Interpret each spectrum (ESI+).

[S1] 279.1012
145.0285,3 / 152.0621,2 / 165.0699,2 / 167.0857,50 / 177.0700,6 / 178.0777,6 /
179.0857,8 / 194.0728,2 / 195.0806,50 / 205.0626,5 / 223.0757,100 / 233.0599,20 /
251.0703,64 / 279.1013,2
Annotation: Ion C18H15O3+, likely [M+H]+ of C18H14O3; structure open. (p = 0.95). RT 615 s.
Assigned peaks: 279.1013 = C18H15O3+ (precursor); 251.0703 = C16H11O3+ (C2H4 lost); 233.0599 = C16H9O2+ (C2H6O lost); 223.0757 = C15H11O2+ (C3H4O lost); 195.0806 = C14H11O+ (C4H4O2 lost); 179.0857 = C14H11+; 177.0700 = C14H9+; 167.0857 = C13H11+
Candidates for C18H14O3 [M+H]+, with the chance of each: 2-ethoxy-3-phenylnaphthalene-1,4-dione, CCOC1=C(c2ccccc2)C(=O)c2ccccc2C1=O (34%); 2-ethoxy-6-phenylnaphthalene-1,4-dione, CCOC1=CC(=O)c2cc(-c3ccccc3)ccc2C1=O (12%); 2-(4-ethoxyphenyl)naphthalene-1,4-dione, CCOc1ccc(C2=CC(=O)c3ccccc3C2=O)cc1 (5%); 2-ethoxy-5-phenylnaphthalene-1,4-dione, CCOC1=CC(=O)c2c(cccc2-c2ccccc2)C1=O (3%); other (46%)

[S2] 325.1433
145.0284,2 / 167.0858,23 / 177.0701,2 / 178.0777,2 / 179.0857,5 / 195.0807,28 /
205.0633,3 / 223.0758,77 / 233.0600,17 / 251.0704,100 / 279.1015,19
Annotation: Ion C20H21O4+, likely [M+H]+ of C20H20O4; structure open. (p = 0.93). RT 615 s.
Assigned peaks: 279.1015 = C18H15O3+ (C2H6O lost); 251.0704 = C16H11O3+ (C4H10O lost); 223.0758 = C15H11O2+; 195.0807 = C14H11O+; 179.0857 = C14H11+; 167.0858 = C13H11+

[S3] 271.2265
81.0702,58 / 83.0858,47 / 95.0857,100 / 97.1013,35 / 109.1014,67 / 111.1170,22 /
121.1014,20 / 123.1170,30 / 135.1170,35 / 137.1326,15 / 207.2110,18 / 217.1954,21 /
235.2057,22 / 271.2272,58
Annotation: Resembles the [M+H]+ spectrum of 12-Hydroxy lauric acid (O=C(O)CCCCCCCCCCCO, m/z 217.1798); the precursor differs by +C4H6. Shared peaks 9, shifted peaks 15. So [M+H]+ of C16H30O3. The link is tentative. RT 616 s.
Assigned peaks: 271.2272 = C16H31O3+ (precursor); 235.2057 = C16H27O+ (2 H2O lost); 217.1954 = C16H25+ (3 H2O lost); 137.1326 = C10H17+; 135.1170 = C10H15+; 123.1170 = C9H15+; 121.1014 = C9H13+; 111.1170 = C8H15+; 109.1014 = C8H13+; 97.1013 = C7H13+; 95.0857 = C7H11+; 83.0858 = C6H11+; 81.0702 = C6H9+

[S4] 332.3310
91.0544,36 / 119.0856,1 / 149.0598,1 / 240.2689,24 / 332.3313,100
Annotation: [M]+ of C23H42N: Benzyl-dimethyl-tetradecylammonium, CCCCCCCCCCCCCC[N+](C)(C)Cc1ccccc1, or an isomer much like it. Likely class: Benzene and substituted derivatives. (p = 0.99). RT 617 s.
Assigned peaks: 332.3313 = C23H42N+ (precursor); 240.2689 = C16H34N+ (C7H8 lost); 91.0544 = C7H7+
Candidates for C23H42N [M]+, with the chance of each: Benzyl-dimethyl-tetradecylammonium, CCCCCCCCCCCCCC[N+](C)(C)Cc1ccccc1 (99%); other (1%)

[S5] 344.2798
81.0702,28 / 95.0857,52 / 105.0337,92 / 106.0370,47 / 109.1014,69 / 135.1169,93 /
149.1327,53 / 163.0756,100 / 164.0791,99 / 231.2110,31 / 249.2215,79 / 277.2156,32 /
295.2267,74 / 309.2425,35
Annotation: Ion C19H38NO4+, likely [M+NH4]+ of C19H34O4; structure open. (p = 0.99). RT 620 s.
Assigned peaks: 309.2425 = C19H33O3+ (H2O + NH3 lost); 295.2267 = C18H31O3+ (CH7NO lost); 277.2156 = C18H29O2+ (CH9NO2 lost); 249.2215 = C17H29O+ (C2H9NO3 lost); 231.2110 = C17H27+; 163.0756 = C10H11O2+; 149.1327 = C11H17+; 135.1169 = C10H15+; 109.1014 = C8H13+; 105.0337 = C7H5O+; 95.0857 = C7H11+; 81.0702 = C6H9+

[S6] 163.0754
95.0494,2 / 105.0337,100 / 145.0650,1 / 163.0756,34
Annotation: Ion C10H11O2+, likely [M+H]+ of C10H10O2; structure open. (p = 0.96). RT 620 s.
Assigned peaks: 163.0756 = C10H11O2+ (precursor); 105.0337 = C7H5O+ (C3H6O lost)
Candidates for C10H10O2 [M+H]+, with the chance of each: Benzoylacetone, CC(=O)CC(=O)c1ccccc1 (25%); Allyl benzoate, C=CCOC(=O)c1ccccc1 (21%); 1-(7-methoxycyclohepta-1,3,4,6-tetraen-1-yl)ethanone, COC1=CC=C=CC=C1C(C)=O (19%); other (35%)

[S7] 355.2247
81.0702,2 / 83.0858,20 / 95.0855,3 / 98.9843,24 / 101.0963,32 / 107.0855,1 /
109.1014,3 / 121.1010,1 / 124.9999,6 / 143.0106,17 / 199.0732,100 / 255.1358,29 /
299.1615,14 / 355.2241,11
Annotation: Ion C16H36O6P+, likely [M+H]+ of C16H35O6P; structure open. Likely class: Organic phosphoric acids and derivatives. (p = 0.98). RT 621 s.
Assigned peaks: 355.2241 = C16H36O6P+ (precursor); 299.1615 = C12H28O6P+ (C4H8 lost); 255.1358 = C10H24O5P+; 199.0732 = C6H16O5P+; 143.0106 = C2H8O5P+; 124.9999 = C2H6O4P+; 101.0963 = C6H13O+; 98.9843 = H4O4P+; 83.0858 = C6H11+
Candidates for C16H35O6P [M+H]+, with the chance of each: CCCCOCCOP(=O)(OCCCC)OCCOCCCC (in silico) (22%); other (78%)

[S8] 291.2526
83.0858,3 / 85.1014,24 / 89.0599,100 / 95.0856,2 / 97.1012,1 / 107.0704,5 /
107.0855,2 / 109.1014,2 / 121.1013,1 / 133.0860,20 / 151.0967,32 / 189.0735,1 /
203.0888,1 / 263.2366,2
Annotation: Ion C16H35O4+, likely [M+H]+ of C16H34O4; structure open. Likely class: Organooxygen compounds. (p = 0.99). RT 621 s.
Assigned peaks: 151.0967 = C6H15O4+; 107.0704 = C4H11O3+; 85.1014 = C6H13+
Candidates for C16H34O4 [M+H]+, with the chance of each: 2-[2-(2-decoxyethoxy)ethoxy]ethanol, CCCCCCCCCCOCCOCCOCCO (30%); 2-[2-[2-(8-methylnonoxy)ethoxy]ethoxy]ethanol, CC(C)CCCCCCCOCCOCCOCCO (16%); 2-[2-[2-(7-methylnonoxy)ethoxy]ethoxy]ethanol, CCC(C)CCCCCCOCCOCCOCCO (6%); 2-[2-[2-(3-methylnonoxy)ethoxy]ethoxy]ethanol, CCCCCCC(C)CCOCCOCCOCCO (6%); other (42%)

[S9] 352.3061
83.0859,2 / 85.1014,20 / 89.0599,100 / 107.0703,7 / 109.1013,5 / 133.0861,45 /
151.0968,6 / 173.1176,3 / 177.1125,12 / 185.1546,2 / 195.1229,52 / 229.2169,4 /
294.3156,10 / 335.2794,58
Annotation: Ion C18H42NO5+, likely [M+NH4]+ of C18H38O5; structure open. Likely class: Organooxygen compounds. (p = 0.99). RT 622 s.
Assigned peaks: 335.2794 = C18H39O5+ (NH3 lost); 195.1229 = C8H19O5+; 151.0968 = C6H15O4+; 109.1013 = C8H13+; 107.0703 = C4H11O3+; 85.1014 = C6H13+
Candidates for C18H38O5 [M+NH4]+, with the chance of each: 2-[2-[2-(2-decoxyethoxy)ethoxy]ethoxy]ethanol, CCCCCCCCCCOCCOCCOCCOCCO (37%); 2-[2-[2-[2-(8-methylnonoxy)ethoxy]ethoxy]ethoxy]ethanol, CC(C)CCCCCCCOCCOCCOCCOCCO (5%); other (58%)

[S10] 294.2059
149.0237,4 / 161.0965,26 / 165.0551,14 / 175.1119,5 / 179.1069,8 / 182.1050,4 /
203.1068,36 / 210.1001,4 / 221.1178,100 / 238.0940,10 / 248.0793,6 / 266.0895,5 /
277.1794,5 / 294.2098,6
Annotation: Ion formula C17H28NO3+; adduct and structure open. (p = 1.00). RT 623 s.
Assigned peaks: 294.2098 = C17H28NO3+ (precursor); 277.1794 = C17H25O3+ (NH3 lost); 221.1178 = C13H17O3+ (C4H11N lost); 179.1069 = C11H15O2+; 175.1119 = C12H15O+; 165.0551 = C9H9O3+; 161.0965 = C11H13O+; 149.0237 = C8H5O3+

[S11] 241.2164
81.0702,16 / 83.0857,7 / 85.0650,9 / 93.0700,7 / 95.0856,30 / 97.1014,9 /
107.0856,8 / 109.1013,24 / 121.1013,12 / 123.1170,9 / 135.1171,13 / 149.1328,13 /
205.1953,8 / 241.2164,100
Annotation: Ion C15H29O2+, likely [M+H]+ of C15H28O2; structure open. (p = 0.88). RT 624 s.
Assigned peaks: 241.2164 = C15H29O2+ (precursor); 205.1953 = C15H25+ (2 H2O lost); 123.1170 = C9H15+; 121.1013 = C9H13+; 109.1013 = C8H13+; 107.0856 = C8H11+; 97.1014 = C7H13+; 95.0856 = C7H11+; 93.0700 = C7H9+; 85.0650 = C5H9O+; 83.0857 = C6H11+; 81.0702 = C6H9+

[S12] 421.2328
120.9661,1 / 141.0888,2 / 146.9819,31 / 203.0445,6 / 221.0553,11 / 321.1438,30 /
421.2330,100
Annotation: Ion C18H39NaO7P+, likely [M+Na]+ of C18H39O7P; structure open. Likely class: Organic phosphoric acids and derivatives. (p = 1.00). RT 625 s.
Assigned peaks: 421.2330 = C18H39NaO7P+ (precursor); 321.1438 = C12H27NaO6P+; 221.0553 = C6H15NaO5P+; 203.0445 = C6H13NaO4P+; 146.9819 = C2H5NaO4P+; 141.0888 = C6H14NaO2+
Candidates for C18H39O7P [M+Na]+, with the chance of each: Tri(butoxyethyl)phosphate, CCCCOCCOP(=O)(OCCOCCCC)OCCOCCCC (17%); other (83%)

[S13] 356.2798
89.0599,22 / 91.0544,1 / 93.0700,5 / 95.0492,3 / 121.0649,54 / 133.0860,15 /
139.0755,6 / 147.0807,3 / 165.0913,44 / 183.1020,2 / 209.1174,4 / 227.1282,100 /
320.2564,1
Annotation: Ion formula C20H38NO4+; adduct and structure open. Likely class: Benzene and substituted derivatives. (p = 1.00). RT 625 s.
Assigned peaks: 227.1282 = C12H19O4+; 165.0913 = C10H13O2+; 139.0755 = C8H11O2+; 121.0649 = C8H9O+; 93.0700 = C7H9+

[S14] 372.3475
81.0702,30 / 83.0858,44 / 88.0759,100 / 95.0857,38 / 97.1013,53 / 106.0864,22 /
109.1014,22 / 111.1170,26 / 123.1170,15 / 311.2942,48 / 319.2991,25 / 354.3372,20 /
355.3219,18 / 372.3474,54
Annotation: Ion formula C22H46NO3+; adduct and structure open. (p = 0.99). RT 630 s.
Assigned peaks: 372.3474 = C22H46NO3+ (precursor); 355.3219 = C22H43O3+ (NH3 lost); 354.3372 = C22H44NO2+ (H2O lost); 319.2991 = C22H39O+ (2 H2O + NH3 lost); 311.2942 = C20H39O2+ (C2H7NO lost); 123.1170 = C9H15+; 111.1170 = C8H15+; 109.1014 = C8H13+; 97.1013 = C7H13+; 95.0857 = C7H11+; 83.0858 = C6H11+; 81.0702 = C6H9+

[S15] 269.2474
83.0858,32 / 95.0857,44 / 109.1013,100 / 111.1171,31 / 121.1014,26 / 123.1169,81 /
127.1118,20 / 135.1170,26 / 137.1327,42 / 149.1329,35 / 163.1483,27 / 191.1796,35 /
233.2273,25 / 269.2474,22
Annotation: Ion C17H33O2+, likely [M+H]+ of C17H32O2; structure open. (p = 0.83). RT 633 s.
Assigned peaks: 269.2474 = C17H33O2+ (precursor); 233.2273 = C17H29+ (2 H2O lost); 191.1796 = C14H23+ (C3H10O2 lost); 137.1327 = C10H17+; 135.1170 = C10H15+; 127.1118 = C8H15O+; 123.1169 = C9H15+; 121.1014 = C9H13+; 111.1171 = C8H15+; 109.1013 = C8H13+; 95.0857 = C7H11+; 83.0858 = C6H11+

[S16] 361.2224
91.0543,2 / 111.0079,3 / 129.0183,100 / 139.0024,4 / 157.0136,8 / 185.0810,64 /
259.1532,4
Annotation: Tributyl citrate, C18H32O7, [M+H]+, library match (level 2). SMILES CCCCOC(=O)CC(O)(CC(=O)OCCCC)C(=O)OCCCC. RT 633 s.
Assigned peaks: 185.0810 = C9H13O4+; 157.0136 = C6H5O5+; 129.0183 = C5H5O4+; 111.0079 = C5H3O3+

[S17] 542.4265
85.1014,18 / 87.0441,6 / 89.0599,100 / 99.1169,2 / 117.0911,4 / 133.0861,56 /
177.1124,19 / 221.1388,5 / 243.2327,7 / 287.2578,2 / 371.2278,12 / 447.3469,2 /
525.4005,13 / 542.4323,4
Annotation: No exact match. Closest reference: Polidocanol, CCCCCCCCCCCCOCCOCCOCCOCCOCCOCCOCCOCCOCCO ([M+NH4]+ 600.4681), shifted by -58.0419 (-C3H6O). 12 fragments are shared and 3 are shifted. That gives C27H56O9 ([M+NH4]+). Treat the relationship as a lead only. RT 636 s.
Assigned peaks: 542.4323 = C27H60NO9+ (precursor); 525.4005 = C27H57O9+ (NH3 lost); 371.2278 = C16H35O9+; 243.2327 = C15H31O2+; 221.1388 = C10H21O5+; 177.1124 = C8H17O4+; 133.0861 = C6H13O3+; 117.0911 = C6H13O2+; 99.1169 = C7H15+; 89.0599 = C4H9O2+; 87.0441 = C4H7O2+; 85.1014 = C6H13+

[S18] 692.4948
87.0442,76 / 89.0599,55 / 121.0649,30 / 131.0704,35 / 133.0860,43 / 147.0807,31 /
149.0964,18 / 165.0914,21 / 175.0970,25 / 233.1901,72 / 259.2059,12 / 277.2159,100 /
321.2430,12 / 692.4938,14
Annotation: Ion C36H70NO11+, likely [M+NH4]+ of C36H66O11; structure open. (p = 0.91). RT 638 s.
Assigned peaks: 692.4938 = C36H70NO11+ (precursor); 321.2430 = C20H33O3+; 277.2159 = C18H29O2+; 259.2059 = C18H27O+; 233.1901 = C16H25O+; 175.0970 = C8H15O4+; 165.0914 = C10H13O2+; 149.0964 = C10H13O+; 147.0807 = C10H11O+; 133.0860 = C6H13O3+; 131.0704 = C6H11O3+; 121.0649 = C8H9O+; 89.0599 = C4H9O2+; 87.0442 = C4H7O2+
Candidates for C36H66O11 [M+NH4]+, with the chance of each: CCCCCCCCCc1ccc(OCCOCCOCCOCCOCCOCCOCCOCCOCCOCCOC)cc1 (10%); other (90%)

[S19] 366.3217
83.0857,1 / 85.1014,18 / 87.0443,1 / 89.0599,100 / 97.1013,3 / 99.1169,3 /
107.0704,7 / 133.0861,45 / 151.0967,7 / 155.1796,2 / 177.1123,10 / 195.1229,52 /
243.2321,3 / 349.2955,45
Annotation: Ion C19H44NO5+, likely [M+NH4]+ of C19H40O5; structure open. Likely class: Organooxygen compounds. (p = 0.99). RT 638 s.
Assigned peaks: 349.2955 = C19H41O5+ (NH3 lost); 195.1229 = C8H19O5+; 151.0967 = C6H15O4+; 107.0704 = C4H11O3+; 85.1014 = C6H13+
Candidates for C19H40O5 [M+NH4]+, with the chance of each: 2-[2-[2-(2-undecoxyethoxy)ethoxy]ethoxy]ethanol, CCCCCCCCCCCOCCOCCOCCOCCO (49%); other (51%)

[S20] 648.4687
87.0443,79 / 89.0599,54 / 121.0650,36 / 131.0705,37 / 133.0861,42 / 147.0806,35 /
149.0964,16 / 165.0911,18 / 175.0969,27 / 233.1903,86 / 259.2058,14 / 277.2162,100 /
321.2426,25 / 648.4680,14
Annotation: Ion C34H66NO10+, likely [M+NH4]+ of C34H62O10; structure open. (p = 0.92). RT 639 s.
Assigned peaks: 648.4680 = C34H66NO10+ (precursor); 321.2426 = C20H33O3+; 277.2162 = C18H29O2+; 259.2058 = C18H27O+; 233.1903 = C16H25O+; 175.0969 = C8H15O4+; 165.0911 = C10H13O2+; 149.0964 = C10H13O+; 147.0806 = C10H11O+; 131.0705 = C6H11O3+; 121.0650 = C8H9O+; 87.0443 = C4H7O2+

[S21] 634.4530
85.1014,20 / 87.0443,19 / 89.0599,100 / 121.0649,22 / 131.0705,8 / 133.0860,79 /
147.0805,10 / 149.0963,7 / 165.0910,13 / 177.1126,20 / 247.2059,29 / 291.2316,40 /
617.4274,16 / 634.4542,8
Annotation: Nonoxynol-9, C33H60O10, [M+NH4]+, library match (level 2). SMILES CCCCCCCCCc1ccc(OCCOCCOCCOCCOCCOCCOCCOCCOCCO)cc1. RT 639 s.
Assigned peaks: 634.4542 = C33H64NO10+ (precursor); 617.4274 = C33H61O10+ (NH3 lost); 291.2316 = C19H31O2+ from *CCOCCOc1ccc(CCCCCCCCC)cc1; 247.2059 = C17H27O+ from *CCOc1ccc(CCCCCCCCC)cc1; 177.1126 = C8H17O4+ from *CCOCCOCCOCCO; 165.0910 = C10H13O2+; 149.0963 = C10H13O+; 147.0805 = C10H11O+; 133.0860 = C6H13O3+ from *CCOCCOCCO; 131.0705 = C6H11O3+; 121.0649 = C8H9O+; 89.0599 = C4H9O2+ from *CCOCCO; 87.0443 = C4H7O2+; 85.1014 = C6H13+ from *CCCCCC

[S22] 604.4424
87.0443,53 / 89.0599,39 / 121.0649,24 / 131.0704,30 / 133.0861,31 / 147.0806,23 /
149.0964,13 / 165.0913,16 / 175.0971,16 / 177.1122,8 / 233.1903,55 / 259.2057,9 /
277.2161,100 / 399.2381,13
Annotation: Ion C32H62NO9+, likely [M+NH4]+ of C32H58O9; structure open. (p = 0.99). RT 641 s.
Assigned peaks: 277.2161 = C18H29O2+; 259.2057 = C18H27O+; 233.1903 = C16H25O+; 175.0971 = C8H15O4+; 165.0913 = C10H13O2+; 149.0964 = C10H13O+; 147.0806 = C10H11O+; 131.0704 = C6H11O3+; 121.0649 = C8H9O+; 87.0443 = C4H7O2+

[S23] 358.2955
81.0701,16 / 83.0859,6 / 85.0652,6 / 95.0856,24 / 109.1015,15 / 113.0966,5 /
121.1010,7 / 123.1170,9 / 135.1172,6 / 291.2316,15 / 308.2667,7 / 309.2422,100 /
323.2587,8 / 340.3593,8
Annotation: Ion formula C20H40NO4+; adduct and structure open. (p = 1.00). RT 642 s.
Assigned peaks: 323.2587 = C20H35O3+ (H2O + NH3 lost); 309.2422 = C19H33O3+ (CH7NO lost); 291.2316 = C19H31O2+ (CH9NO2 lost); 135.1172 = C10H15+; 123.1170 = C9H15+; 121.1010 = C9H13+; 113.0966 = C7H13O+; 109.1015 = C8H13+; 95.0856 = C7H11+; 85.0652 = C5H9O+; 83.0859 = C6H11+; 81.0701 = C6H9+

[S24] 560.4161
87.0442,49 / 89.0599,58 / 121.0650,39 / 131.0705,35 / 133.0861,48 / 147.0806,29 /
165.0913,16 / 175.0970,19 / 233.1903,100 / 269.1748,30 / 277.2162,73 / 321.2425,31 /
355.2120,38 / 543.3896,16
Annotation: Ion formula C30H58NO8+; adduct and structure open. (p = 0.99). RT 643 s.
Assigned peaks: 543.3896 = C30H55O8+ (NH3 lost); 277.2162 = C18H29O2+; 269.1748 = C15H25O4+; 233.1903 = C16H25O+; 175.0970 = C8H15O4+; 165.0913 = C10H13O2+; 147.0806 = C10H11O+; 131.0705 = C6H11O3+; 121.0650 = C8H9O+; 87.0442 = C4H7O2+

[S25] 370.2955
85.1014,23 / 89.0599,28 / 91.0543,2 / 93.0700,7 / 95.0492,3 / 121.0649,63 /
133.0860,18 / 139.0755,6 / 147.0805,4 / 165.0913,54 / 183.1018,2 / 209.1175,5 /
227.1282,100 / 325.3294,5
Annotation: Ion C21H40NO4+, likely [M+NH4]+ of C21H36O4; structure open. Likely class: Phenol ethers. (p = 0.99). RT 643 s.
Assigned peaks: 227.1282 = C12H19O4+; 165.0913 = C10H13O2+; 139.0755 = C8H11O2+; 121.0649 = C8H9O+; 93.0700 = C7H9+; 85.1014 = C6H13+
Candidates for C21H36O4 [M+NH4]+, with the chance of each: CCCCCCC(C)(C)c1ccc(OCCOCCOCCO)cc1 (29%); other (71%)

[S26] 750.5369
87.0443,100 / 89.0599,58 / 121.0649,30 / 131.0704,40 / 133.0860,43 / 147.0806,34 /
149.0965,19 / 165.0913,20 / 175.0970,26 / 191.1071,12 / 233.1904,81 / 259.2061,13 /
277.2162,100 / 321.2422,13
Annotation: Ion C39H76NO12+, likely [M+NH4]+ of C39H72O12; structure open. (p = 0.97). RT 645 s.
Assigned peaks: 321.2422 = C20H33O3+; 277.2162 = C18H29O2+; 259.2061 = C18H27O+; 233.1904 = C16H25O+; 191.1071 = C12H15O2+; 175.0970 = C8H15O4+; 165.0913 = C10H13O2+; 149.0965 = C10H13O+; 147.0806 = C10H11O+; 133.0860 = C6H13O3+; 131.0704 = C6H11O3+; 121.0649 = C8H9O+; 89.0599 = C4H9O2+; 87.0443 = C4H7O2+

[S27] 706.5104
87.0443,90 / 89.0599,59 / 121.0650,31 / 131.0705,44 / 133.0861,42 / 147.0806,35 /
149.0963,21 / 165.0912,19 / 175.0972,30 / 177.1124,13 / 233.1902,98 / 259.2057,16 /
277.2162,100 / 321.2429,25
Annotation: Ion C37H72NO11+, likely [M+NH4]+ of C37H68O11; structure open. (p = 0.93). RT 647 s.
Assigned peaks: 321.2429 = C20H33O3+; 277.2162 = C18H29O2+; 259.2057 = C18H27O+; 233.1902 = C16H25O+; 175.0972 = C8H15O4+; 165.0912 = C10H13O2+; 149.0963 = C10H13O+; 147.0806 = C10H11O+; 131.0705 = C6H11O3+; 121.0650 = C8H9O+; 87.0443 = C4H7O2+

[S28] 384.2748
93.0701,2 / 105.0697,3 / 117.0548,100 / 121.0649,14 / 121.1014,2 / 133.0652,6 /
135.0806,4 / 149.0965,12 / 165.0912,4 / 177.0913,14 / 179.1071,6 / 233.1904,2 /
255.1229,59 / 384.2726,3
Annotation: Ion formula C21H38NO5+; adduct and structure open. Likely class: Benzene and substituted derivatives. (p = 1.00). RT 648 s.
Assigned peaks: 384.2726 = C21H38NO5+ (precursor); 255.1229 = C13H19O5+; 179.1071 = C11H15O2+; 177.0913 = C11H13O2+; 149.0965 = C10H13O+; 135.0806 = C9H11O+; 133.0652 = C9H9O+; 121.0649 = C8H9O+; 117.0548 = C5H9O3+

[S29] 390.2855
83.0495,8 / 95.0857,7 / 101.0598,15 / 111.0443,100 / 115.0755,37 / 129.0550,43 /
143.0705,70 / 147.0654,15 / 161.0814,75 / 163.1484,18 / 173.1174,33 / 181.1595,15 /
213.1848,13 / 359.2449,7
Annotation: Ion C20H40NO6+, likely [M+NH4]+ of C20H36O6; structure open. Likely class: Fatty Acyls. (p = 0.98). RT 649 s.
Assigned peaks: 213.1848 = C13H25O2+; 181.1595 = C12H21O+; 173.1174 = C9H17O3+; 163.1484 = C12H19+; 161.0814 = C7H13O4+; 147.0654 = C6H11O4+; 143.0705 = C7H11O3+; 129.0550 = C6H9O3+; 115.0755 = C6H11O2+; 111.0443 = C6H7O2+; 101.0598 = C5H9O2+; 95.0857 = C7H11+; 83.0495 = C5H7O+

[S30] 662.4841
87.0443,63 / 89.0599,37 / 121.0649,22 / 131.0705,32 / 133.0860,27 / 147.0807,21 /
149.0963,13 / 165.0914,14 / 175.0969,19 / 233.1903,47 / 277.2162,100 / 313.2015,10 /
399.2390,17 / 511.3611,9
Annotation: Ion C35H68NO10+, likely [M+NH4]+ of C35H64O10; structure open. (p = 0.96). RT 649 s.
Assigned peaks: 313.2015 = C17H29O5+; 277.2162 = C18H29O2+; 233.1903 = C16H25O+; 175.0969 = C8H15O4+; 165.0914 = C10H13O2+; 149.0963 = C10H13O+; 147.0807 = C10H11O+; 131.0705 = C6H11O3+; 121.0649 = C8H9O+; 87.0443 = C4H7O2+

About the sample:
Source given for the study: environmental samples
Acquired on: Q-Exactive
Preparation in this study: Dissolved organic matter extracts analysed by untargeted LC-MS/MS on a Q-Exactive instrument.
Material: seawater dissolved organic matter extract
Method: Q-Exactive LC-MS/MS
Dataset: DOM Scripps Pier - 02162016
